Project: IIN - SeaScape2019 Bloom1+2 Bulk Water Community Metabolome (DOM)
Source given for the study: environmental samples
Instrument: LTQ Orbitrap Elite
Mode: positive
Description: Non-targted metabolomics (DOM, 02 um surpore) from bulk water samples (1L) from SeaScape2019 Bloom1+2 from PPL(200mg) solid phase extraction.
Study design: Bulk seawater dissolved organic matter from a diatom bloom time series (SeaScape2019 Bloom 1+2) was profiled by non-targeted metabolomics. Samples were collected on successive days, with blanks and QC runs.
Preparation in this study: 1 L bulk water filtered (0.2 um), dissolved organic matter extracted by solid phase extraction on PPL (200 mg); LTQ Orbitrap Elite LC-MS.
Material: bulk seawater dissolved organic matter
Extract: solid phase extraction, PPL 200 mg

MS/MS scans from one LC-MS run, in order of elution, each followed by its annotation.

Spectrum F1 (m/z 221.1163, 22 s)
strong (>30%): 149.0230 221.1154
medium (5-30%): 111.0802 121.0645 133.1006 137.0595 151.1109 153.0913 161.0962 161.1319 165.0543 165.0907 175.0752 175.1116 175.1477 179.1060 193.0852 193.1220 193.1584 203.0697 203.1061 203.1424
Composition C13H17O3+; not identified further.
Peak formulas, by exact mass: m/z 111.0802 C7H11O+ | m/z 121.0645 C8H9O+ | m/z 133.1006 C10H13+ | m/z 137.0595 C8H9O2+ | m/z 149.0230 C8H5O3+ | m/z 151.1109 C10H15O+ | m/z 153.0913 C9H13O2+ | m/z 161.0962 C11H13O+ | m/z 165.0543 C9H9O3+ | m/z 165.0907 C10H13O2+ | m/z 175.0752 C11H11O2+ | m/z 175.1116 C12H15O+ | m/z 179.1060 C11H15O2+ | m/z 193.0852 C11H13O3+ | m/z 193.1220 C12H17O2+ | m/z 203.1061 C13H15O2+ | m/z 221.1154 precursor

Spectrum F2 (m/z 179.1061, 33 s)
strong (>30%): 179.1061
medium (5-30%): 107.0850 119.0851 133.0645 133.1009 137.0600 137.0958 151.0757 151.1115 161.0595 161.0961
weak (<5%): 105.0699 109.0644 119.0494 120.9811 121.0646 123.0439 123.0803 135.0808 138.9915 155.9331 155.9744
Composition C11H15O2+; not identified further.
Peak formulas, by exact mass: m/z 105.0699 C8H9+ | m/z 107.0850 C8H11+ | m/z 109.0644 C7H9O+ | m/z 119.0494 C8H7O+ | m/z 119.0851 C9H11+ | m/z 121.0646 C8H9O+ | m/z 123.0439 C7H7O2+ | m/z 123.0803 C8H11O+ | m/z 133.0645 C9H9O+ | m/z 133.1009 C10H13+ | m/z 135.0808 C9H11O+ | m/z 137.0600 C8H9O2+ | m/z 137.0958 C9H13O+ | m/z 151.0757 C9H11O2+ | m/z 151.1115 C10H15O+ | m/z 161.0961 C11H13O+ | m/z 179.1061 precursor

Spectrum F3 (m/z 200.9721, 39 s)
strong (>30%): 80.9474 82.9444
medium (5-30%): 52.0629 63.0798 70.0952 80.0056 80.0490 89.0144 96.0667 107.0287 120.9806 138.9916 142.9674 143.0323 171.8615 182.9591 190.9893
Not annotated.

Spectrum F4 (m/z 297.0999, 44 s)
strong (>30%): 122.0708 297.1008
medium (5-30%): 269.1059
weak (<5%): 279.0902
Tentative composition C12H17N4O3S+.
Peak formulas, by exact mass: m/z 122.0708 C6H8N3+ | m/z 269.1059 C11H17N4O2S+ | m/z 279.0902 C12H15N4O2S+ | m/z 297.1008 precursor

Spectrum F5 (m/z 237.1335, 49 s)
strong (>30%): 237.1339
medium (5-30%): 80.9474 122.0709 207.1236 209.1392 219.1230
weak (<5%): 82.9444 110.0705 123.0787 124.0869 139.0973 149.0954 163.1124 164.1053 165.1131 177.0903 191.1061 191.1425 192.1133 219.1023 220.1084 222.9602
Composition C11H17N4O2+; not identified further. Likely class: Diazines.
Peak formulas, by exact mass: m/z 110.0705 C5H8N3+ | m/z 122.0709 C6H8N3+ | m/z 123.0787 C6H9N3+• | m/z 124.0869 C6H10N3+ | m/z 139.0973 C6H11N4+ | m/z 164.1053 C8H12N4+• | m/z 165.1131 C8H13N4+ | m/z 192.1133 C10H14N3O+ | m/z 207.1236 C10H15N4O+ | m/z 209.1392 C10H17N4O+ | m/z 219.1230 C11H15N4O+ | m/z 220.1084 C11H14N3O2+ | m/z 237.1339 precursor

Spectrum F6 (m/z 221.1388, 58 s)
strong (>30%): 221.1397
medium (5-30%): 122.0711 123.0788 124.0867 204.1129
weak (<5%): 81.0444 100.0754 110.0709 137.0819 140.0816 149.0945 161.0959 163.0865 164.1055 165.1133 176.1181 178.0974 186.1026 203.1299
Composition C11H17N4O+; not identified further. Likely class: Diazines.
Peak formulas, by exact mass: m/z 81.0444 C4H5N2+ | m/z 100.0754 C5H10NO+ | m/z 110.0709 C5H8N3+ | m/z 122.0711 C6H8N3+ | m/z 123.0788 C6H9N3+• | m/z 124.0867 C6H10N3+ | m/z 137.0819 C6H9N4+ | m/z 140.0816 C6H10N3O+ | m/z 163.0865 C9H11N2O+ | m/z 164.1055 C8H12N4+• | m/z 165.1133 C8H13N4+ | m/z 176.1181 C10H14N3+ | m/z 178.0974 C9H12N3O+ | m/z 186.1026 C11H12N3+ | m/z 204.1129 C11H14N3O+ | m/z 221.1397 precursor

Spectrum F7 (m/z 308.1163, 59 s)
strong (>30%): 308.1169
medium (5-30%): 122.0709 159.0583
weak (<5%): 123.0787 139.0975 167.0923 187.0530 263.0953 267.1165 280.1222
Composition C13H18N5O2S+; not identified further.
Peak formulas, by exact mass: m/z 122.0709 C6H8N3+ | m/z 123.0787 C6H9N3+• | m/z 139.0975 C6H11N4+ | m/z 159.0583 C6H11N2OS+ | m/z 167.0923 C7H11N4O+ | m/z 187.0530 C7H11N2O2S+ | m/z 263.0953 C12H15N4OS+ | m/z 280.1222 C12H18N5OS+ | m/z 308.1169 precursor

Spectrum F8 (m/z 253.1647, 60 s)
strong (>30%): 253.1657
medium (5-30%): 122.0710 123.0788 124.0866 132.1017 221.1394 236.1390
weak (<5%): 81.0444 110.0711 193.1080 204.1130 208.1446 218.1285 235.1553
Composition C12H21N4O2+; not identified further.
Peak formulas, by exact mass: m/z 81.0444 C4H5N2+ | m/z 110.0711 C5H8N3+ | m/z 122.0710 C6H8N3+ | m/z 123.0788 C6H9N3+• | m/z 124.0866 C6H10N3+ | m/z 132.1017 C6H14NO2+ | m/z 193.1080 C9H13N4O+ | m/z 204.1130 C11H14N3O+ | m/z 208.1446 C11H18N3O+ | m/z 218.1285 C12H16N3O+ | m/z 235.1553 C12H19N4O+ | m/z 236.1390 C12H18N3O2+ | m/z 253.1657 precursor

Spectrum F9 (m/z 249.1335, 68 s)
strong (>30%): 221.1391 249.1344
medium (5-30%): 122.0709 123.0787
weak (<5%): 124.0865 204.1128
Composition C12H17N4O2+; not identified further. Likely class: Diazines.
Peak formulas, by exact mass: m/z 122.0709 C6H8N3+ | m/z 123.0787 C6H9N3+• | m/z 124.0865 C6H10N3+ | m/z 204.1128 C11H14N3O+ | m/z 249.1344 precursor

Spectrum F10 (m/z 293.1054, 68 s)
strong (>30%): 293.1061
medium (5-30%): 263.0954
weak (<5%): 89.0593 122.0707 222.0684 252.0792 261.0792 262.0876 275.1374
Ion C13H17N4O2S+; neutral C13H16N4O2S, RDBE 8; structure open.
Peak formulas, by exact mass: m/z 122.0707 C6H8N3+ | m/z 222.0684 C10H12N3OS+ | m/z 252.0792 C11H14N3O2S+ | m/z 261.0792 C12H13N4OS+ | m/z 262.0876 C12H14N4OS+• | m/z 263.0954 C12H15N4OS+ | m/z 293.1061 precursor

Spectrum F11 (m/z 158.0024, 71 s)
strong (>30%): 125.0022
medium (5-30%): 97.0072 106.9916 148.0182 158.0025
Not annotated.

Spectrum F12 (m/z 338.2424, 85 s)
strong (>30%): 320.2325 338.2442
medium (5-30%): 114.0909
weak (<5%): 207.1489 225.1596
Composition C18H32N3O3+; not identified further.
Peak formulas, by exact mass: m/z 114.0909 C6H12NO+ | m/z 207.1489 C12H19N2O+ | m/z 225.1596 C12H21N2O2+ | m/z 320.2325 C18H30N3O2+ | m/z 338.2442 precursor
